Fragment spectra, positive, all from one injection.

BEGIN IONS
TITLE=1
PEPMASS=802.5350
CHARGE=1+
81.0699 11 C6H9+
86.0965 53 C5H12N+
91.9146 4
93.0700 4 C7H9+
95.0854 8 C7H11+
146.9817 100 C2H5NaO4P+
184.0733 36
597.4855 5
619.4694 62
743.4625 27 C41H69NaO8P+ (loss of C3H9N)
802.5325 18 precursor
END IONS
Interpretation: Ion C44H78NNaO8P+, likely [M+Na]+ of C44H78NO8P; structure open. (p = 0.91). Observed at 5.4 min.

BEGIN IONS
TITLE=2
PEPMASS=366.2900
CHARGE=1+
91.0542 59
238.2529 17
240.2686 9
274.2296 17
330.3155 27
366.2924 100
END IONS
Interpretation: Not annotated. Observed at 5.4 min.

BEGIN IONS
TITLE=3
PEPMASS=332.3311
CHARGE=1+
85.1013 2 C6H13+
91.0542 47 C7H7+
119.0855 6 C9H11+
136.1121 29 C9H14N+ (loss of C14H28)
240.2686 15 C16H34N+ (loss of C7H8)
332.3310 100 precursor
END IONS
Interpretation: Ion formula C23H42N+; adduct and structure open. Class: Benzene and substituted derivatives. (p = 1.00). Observed at 5.5 min.

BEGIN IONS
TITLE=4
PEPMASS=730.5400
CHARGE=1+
81.0701 9 C6H9+
86.0966 13 C5H12N+
95.0854 11 C7H11+
124.9999 8 C2H6O4P+
169.0262 6 C4H10O5P+
184.0733 100 C5H15NO4P+
573.4863 22 C37H65O4+ (loss of C3H12NO4P)
601.5207 22 C39H69O4+ (loss of CH8NO4P)
END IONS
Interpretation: Level 3: PC 32:2 | C40H76NO8P | [M+H]+. Observed at 5.5 min.

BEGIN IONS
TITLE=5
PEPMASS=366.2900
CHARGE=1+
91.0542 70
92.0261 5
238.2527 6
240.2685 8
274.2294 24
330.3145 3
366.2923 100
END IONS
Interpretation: Unknown. Observed at 5.5 min.

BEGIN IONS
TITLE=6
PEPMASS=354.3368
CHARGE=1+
81.0700 87 C6H9+
83.0857 85 C6H11+
85.1014 10 C6H13+
91.0541 7
93.0702 12 C7H9+
95.0855 91 C7H11+
97.1012 100 C7H13+
100.0755 6 C5H10NO+
103.0753 8
107.0855 20 C8H11+
109.1010 38 C8H13+
111.0807 6 C7H11O+
111.1168 38 C8H15+
119.0853 9
121.1013 30
123.1170 25 C9H15+
125.0962 6 C8H13O+
125.1326 7 C9H17+
133.1013 12
135.1165 23 C10H15+
137.1327 7
147.1169 11
149.1326 31 C11H17+
151.1112 8 C10H15O+
161.1323 11
165.1268 6 C11H17O+ (loss of C11H27NO)
175.1478 22
179.1428 9 C12H19O+ (loss of C10H25NO)
189.1632 11
212.2017 7
217.1948 6
221.1916 6
301.2886 32
319.3005 54 C22H39O+ (loss of H2O + NH3)
336.3264 24
354.3368 10 precursor
END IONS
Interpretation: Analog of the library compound (NCCCCCCCCCCCCCCCC(=O)C1CCCCC1); mass difference +15.9949, +O. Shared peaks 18, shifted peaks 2. That gives C22H43NO2 ([M+H]+). The link is tentative. Observed at 5.7 min.

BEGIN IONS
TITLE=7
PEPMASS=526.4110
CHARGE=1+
81.0700 20 C6H9+
83.0855 7 C6H11+
93.0699 4 C7H9+
95.0855 25 C7H11+
107.0856 4 C8H11+
109.1012 67 C8H13+
119.0854 9 C9H11+
121.1009 8
155.1065 14 C9H15O2+
173.1171 27 C9H17O3+
229.1432 88 C12H21O4+
337.2734 100 C21H37O3+ (loss of C9H19NO3)
491.3732 58 C30H51O5+ (loss of H2O + NH3)
END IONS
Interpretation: Ion formula C30H56NO6+; adduct and structure open. Class: Glycerolipids. (p = 1.00). Observed at 5.8 min.

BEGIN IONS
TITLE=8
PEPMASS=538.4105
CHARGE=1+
79.0544 23 C6H7+
81.0700 33 C6H9+
83.0856 16 C6H11+
91.0543 4 C7H7+
93.0699 39 C7H9+
95.0855 34 C7H11+
97.1013 4 C7H13+
107.0856 4 C8H11+
109.1011 13 C8H13+
121.1010 66
123.1170 4 C9H15+
131.0860 6 C10H11+
133.1008 4 C10H13+
139.1118 23 C9H15O+
149.0957 4 C10H13O+
167.1064 24 C10H15O2+
241.1435 100 C13H21O4+
263.2377 9 C18H31O+
337.2735 54 C21H37O3+
503.3009 4
503.3731 92 C31H51O5+ (loss of H2O + NH3)
END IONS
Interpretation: Ion formula C31H56NO6+; adduct and structure open. (p = 1.00). Observed at 5.8 min.

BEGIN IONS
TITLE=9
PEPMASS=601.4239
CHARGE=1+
81.0700 8 C6H9+
89.0598 8
91.0542 7 C7H7+
93.0699 23 C7H9+
95.0855 17 C7H11+
105.0698 9 C8H9+
107.0855 24 C8H11+
109.1009 7 C8H13+
111.0799 5 C7H11O+
119.0853 34 C9H11+
121.1009 10
123.0807 7 C8H11O+
131.0853 8 C10H11+
133.1012 20 C10H13+
135.1167 9 C10H15+
137.0958 6 C9H13O+
145.1011 32 C11H13+
147.0802 9 C10H11O+
151.0760 8 C9H11O2+
157.1005 15 C12H13+
159.1175 16 C12H15+
163.1114 6 C11H15O+
165.0910 67 C10H13O2+
169.1014 5 C13H13+
173.1317 5 C13H17+
183.1171 7 C14H15+
185.1322 10 C14H17+
195.1178 5 C15H15+
203.1435 33 C14H19O+
204.2523 5
221.1536 100 C14H21O2+
222.1561 8
289.9147 5
335.2611 5
521.3580 9
601.4206 10 precursor
END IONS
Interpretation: Ion formula C40H57O4+; adduct and structure open. Class: Prenol lipids. (p = 1.00). Observed at 5.8 min.

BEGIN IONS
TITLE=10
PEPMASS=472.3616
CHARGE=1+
81.0701 50 C6H9+
83.0857 26 C6H11+
93.0699 12 C7H9+
95.0856 75 C7H11+
97.1012 23 C7H13+
107.0856 10 C8H11+
109.1012 47 C8H13+
111.1166 13 C8H15+
119.0858 6 C9H11+
121.1011 20
123.1168 24 C9H15+
133.1014 10 C10H13+
135.1169 20 C10H15+
137.1321 12 C10H17+
147.1171 8 C11H15+
149.1327 10 C11H17+
151.1481 11 C11H19+
161.1328 7 C12H17+
165.1642 7 C12H21+
175.1487 9 C13H19+
177.1639 7 C13H21+
191.1790 7 C14H23+
273.2574 36
291.2681 100 C20H35O+ (loss of C6H15NO5)
309.2796 12 C20H37O2+ (loss of C6H13NO4)
335.2944 24 C22H39O2+ (loss of C4H11NO4)
335.3319 7 C23H43O+ (loss of C3H7NO5)
351.2888 8 C22H39O3+ (loss of C4H11NO3)
END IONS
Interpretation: Ion C26H50NO6+, likely [M+NH4]+ of C26H46O6; structure open. (p = 0.97). Observed at 5.8 min.

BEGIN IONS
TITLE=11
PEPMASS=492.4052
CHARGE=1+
79.0542 11 C6H7+
81.0700 67 C6H9+
83.0857 8 C6H11+
85.0649 10 C5H9O+
93.0700 39 C7H9+
95.0856 58 C7H11+
97.1010 12 C7H13+
105.0699 33 C8H9+
107.0854 100 C8H11+
109.1011 51 C8H13+
119.0854 34 C9H11+
121.1012 30
123.1170 26 C9H15+
125.0965 38 C8H13O+
127.1115 8 C8H15O+
133.1012 32 C10H13+
135.1170 47 C10H15+
143.1065 26 C8H15O2+
145.1013 21 C11H13+
147.1168 29 C11H15+
149.1325 26 C11H17+
153.1274 8 C10H17O+
159.1018 8 C8H15O3+
159.1163 22 C12H15+
161.1330 11 C12H17+
163.1477 8 C12H19+
171.1169 6 C13H15+
173.1328 11 C13H17+
175.1485 26 C13H19+
187.1484 21 C14H19+
189.1638 8 C14H21+
191.1799 20 C14H23+
199.1470 7
201.1646 8 C15H21+
215.1805 13 C16H23+
447.3460 7 C28H47O4+ (loss of C2H7N)
END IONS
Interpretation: Ion C30H54NO4+, likely [M+NH4]+ of C30H50O4; structure open. Class: Prenol lipids. (p = 0.80). Observed at 5.8 min.
Structure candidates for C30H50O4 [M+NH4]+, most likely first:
0.34 eichlerianic acid, C=C(C)C1CCC2(C)C(CCC3C(C4(C)CCC(C(C)(C)O)O4)CCC32C)C1(C)CCC(=O)O
0.05 CC(C)=CCCC(C)=CCCC(C)=CCCC=C(C)CC=CC1(C)CCC(C(C)(C)OO)OO1
0.05 C=C(C)C(=O)CCC(C)(O)C1CCC2(C)C1C(O)CC1C3(C)CCC(O)C(C)(C)C3CCC12C
0.56 none of these

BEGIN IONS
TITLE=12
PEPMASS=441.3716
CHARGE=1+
81.0701 19 C6H9+
83.0857 18 C6H11+
91.0544 6 C7H7+
93.0699 4 C7H9+
95.0853 28 C7H11+
97.0647 7 C6H9O+
97.1009 5 C7H13+
105.0700 6 C8H9+
107.0856 7 C8H11+
109.1013 45 C8H13+
111.0804 29 C7H11O+
119.0855 32 C9H11+
121.1014 8
123.1167 21 C9H15+
133.1012 16 C10H13+
135.1171 13 C10H15+
137.0958 23 C9H13O+
137.1326 9 C10H17+
145.1009 8 C11H13+
147.1174 25 C11H15+
149.0963 6 C10H13O+
161.1326 9 C12H17+
171.1167 23 C13H15+
173.1329 8 C13H17+
175.1480 6 C13H19+
185.1338 6
187.1495 6
199.1483 6 C15H19+
211.1471 5
213.1645 5 C16H21+
267.2101 5 C20H27+ (loss of C10H22O2)
284.2671 8
317.2849 4 C22H37O+ (loss of C8H12O)
341.3231 14
405.3504 20 C30H45+ (loss of 2 H2O)
423.3619 100 C30H47O+ (loss of H2O)
END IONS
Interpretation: Ion C30H49O2+, likely [M+H]+ of C30H48O2; structure open. Class: Steroids and steroid derivatives. (p = 0.82). Observed at 6.0 min.

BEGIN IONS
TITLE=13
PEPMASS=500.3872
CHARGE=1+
75.0741 4
79.0545 6 C6H7+
81.0701 71 C6H9+
83.0858 44 C6H11+
85.0647 6 C5H9O+
85.1013 7 C6H13+
93.0699 10 C7H9+
95.0855 100 C7H11+
97.1012 43 C7H13+
107.0856 10 C8H11+
109.1012 78 C8H13+
111.1169 25 C8H15+
119.0854 5 C9H11+
121.1014 31
123.1165 38 C9H15+
125.1324 8 C9H17+
133.1011 8 C10H13+
135.1168 26 C10H15+
137.1326 25 C10H17+
145.0437 4
147.1167 9 C11H15+
149.1330 16 C11H17+
151.1487 9 C11H19+
161.1330 9 C12H17+
163.1488 7 C12H19+
165.1633 10 C12H21+
175.1481 10 C13H19+
291.3036 5 C21H39+
301.2887 28 C22H37+ (loss of C6H18NO4P)
319.2997 85 C22H39O+ (loss of C6H16NO3P)
345.3506 8 C25H45+ (loss of C3H10NO4P)
363.3266 32
END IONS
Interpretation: Formula C28H54NO4P ([M+H]+), rings plus double bonds: 3. No structure assigned. Observed at 6.0 min.

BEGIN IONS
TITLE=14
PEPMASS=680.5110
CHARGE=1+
81.0698 20 C6H9+
83.0857 4 C6H11+
95.0855 18 C7H11+
109.1014 23 C8H13+
111.0436 10 C6H7O2+
121.1010 5
133.1007 4 C10H13+
135.1170 6 C10H15+
137.0596 61 C8H9O2+
137.1323 4 C10H17+
147.1165 6 C11H15+
161.0958 5 C11H13O+
179.1059 4 C11H15O2+
184.0728 7
203.1798 14 C15H23+
213.1641 5 C16H21+
231.1748 22 C16H23O+
249.1843 18 C16H25O2+
277.1790 100 C17H25O3+
295.1909 31 C17H27O4+
337.2731 55 C21H37O3+
351.2171 27 C20H31O5+
383.2422 15 C21H35O6+
491.3722 16 C30H51O5+ (loss of C9H19NO3)
613.4460 77 C38H61O6+ (loss of CH9NO2)
645.4699 14 C39H65O7+ (loss of H2O + NH3)
END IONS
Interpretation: Ion C39H70NO8+, likely [M+NH4]+ of C39H66O8; structure open. (p = 0.96). Observed at 6.0 min.

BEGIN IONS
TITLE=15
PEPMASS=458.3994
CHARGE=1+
79.0544 13 C6H7+
81.0701 57 C6H9+
83.0856 14 C6H11+
91.0541 9 C7H7+
93.0698 43 C7H9+
95.0855 73 C7H11+
105.0699 27 C8H9+
107.0855 72 C8H11+
109.1012 100 C8H13+
119.0856 44 C9H11+
121.1011 60
123.1168 28 C9H15+
125.0964 10 C8H13O+
127.1115 9 C8H15O+
131.0855 14 C10H11+
133.1013 40 C10H13+
135.1167 53 C10H15+
137.0961 25 C9H13O+
137.1326 10 C10H17+
145.1010 18 C11H13+
147.1170 30 C11H15+
149.1326 29 C11H17+
151.1117 12 C10H15O+
159.1168 26 C12H15+
161.1324 20 C12H17+
163.1484 11 C12H19+
171.1169 9 C13H15+
173.1325 17 C13H17+
175.1481 24 C13H19+
177.1639 12 C13H21+
187.1481 13 C14H19+
189.1631 14 C14H21+
191.1790 21 C14H23+
201.1638 12 C15H21+
203.1794 10 C15H23+
215.1795 10 C16H23+
END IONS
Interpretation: Ion C30H52NO2+, likely [M+NH4]+ of C30H48O2; structure open. (p = 0.93). Observed at 6.0 min.

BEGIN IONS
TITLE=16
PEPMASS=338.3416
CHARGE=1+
79.0546 4 C6H7+
81.0700 28 C6H9+
83.0856 49 C6H11+
85.1013 12 C6H13+
86.0600 7 C4H8NO+
93.0699 12 C7H9+
95.0855 32 C7H11+
97.0648 12 C6H9O+
97.1012 47 C7H13+
100.0757 14 C5H10NO+
107.0854 12 C8H11+
109.1011 22 C8H13+
111.0805 13 C7H11O+
111.1168 24 C8H15+
114.0913 16 C6H12NO+
121.1011 19
123.1167 13 C9H15+
125.0962 8 C8H13O+
125.1324 6 C9H17+
128.1069 11 C7H14NO+
135.1168 25 C10H15+
137.1323 6 C10H17+
139.1116 8 C9H15O+ (loss of C13H29N)
142.1227 6 C8H16NO+ (loss of C14H28)
149.1325 19 C11H17+ (loss of C11H27NO)
153.1272 6 C10H17O+ (loss of C12H27N)
156.1389 5 C9H18NO+ (loss of C13H26)
163.1482 11 C12H19+ (loss of C10H25NO)
167.1433 4 C11H19O+ (loss of C11H25N)
170.1541 4 C10H20NO+ (loss of C12H24)
177.1636 6 C13H21+ (loss of C9H23NO)
191.1799 4
212.2003 5 C13H26NO+ (loss of C9H18)
303.3040 34 C22H39+ (loss of H2O + NH3)
321.3149 43 C22H41O+ (loss of NH3)
338.3415 100 precursor
END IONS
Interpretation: Ion C22H44NO+, likely [M+H]+ of C22H43NO; structure open. Class: Fatty Acyls. (p = 0.97). Observed at 6.2 min.

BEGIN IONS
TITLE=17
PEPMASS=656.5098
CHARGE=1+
81.0700 16 C6H9+
95.0855 12 C7H11+
109.1013 6 C8H13+
111.0441 13 C6H7O2+
121.1008 4
125.0596 4 C7H9O2+
137.0596 100 C8H9O2+
137.1327 4 C10H17+
147.1171 6 C11H15+
193.1216 5 C12H17O2+
203.1799 14 C15H23+
221.1905 6 C15H25O+
231.1749 22 C16H23O+
249.1849 17 C16H25O2+
277.1798 87 C17H25O3+
295.1897 26 C17H27O4+
313.2733 46 C19H37O3+
351.2166 17 C20H31O5+
383.2415 6 C21H35O6+
589.4475 76 C36H61O6+ (loss of CH9NO2)
621.4723 13 C37H65O7+ (loss of H2O + NH3)
END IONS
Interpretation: Ion C37H70NO8+, likely [M+NH4]+ of C37H66O8; structure open. (p = 0.99). Observed at 6.2 min.

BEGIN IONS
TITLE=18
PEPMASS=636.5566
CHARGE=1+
81.0700 44 C6H9+
83.0856 21 C6H11+
93.0696 7 C7H9+
95.0856 47 C7H11+
97.1013 18 C7H13+
107.0856 5 C8H11+
109.1012 25 C8H13+
121.1014 9
123.1168 6 C9H15+
137.1329 5 C10H17+
169.8900 5
337.2739 73 C21H37O3+
339.2895 100 C21H39O3+
356.2554 5
364.8342 5
379.7601 5
493.3856 9
601.5169 50 C39H69O4+ (loss of H2O + NH3)
END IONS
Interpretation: diacylglycerol; DG 18:1_18:2; C39H70O5; [M+NH4]+. Observed at 6.4 min.

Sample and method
Sample origin: Cucumis melo
Instrument: Q Exactive
Preparation in this study: Melon root extracts analysed by LC-MS/MS on a Q Exactive; root sections start, middle and end sampled 5 days after bacterization.
Treatment: Pseudomonas 1606 plus Bacillus FZB42
Time: 5 days
Material: root, start section
Study: bacterized roots
MassIVE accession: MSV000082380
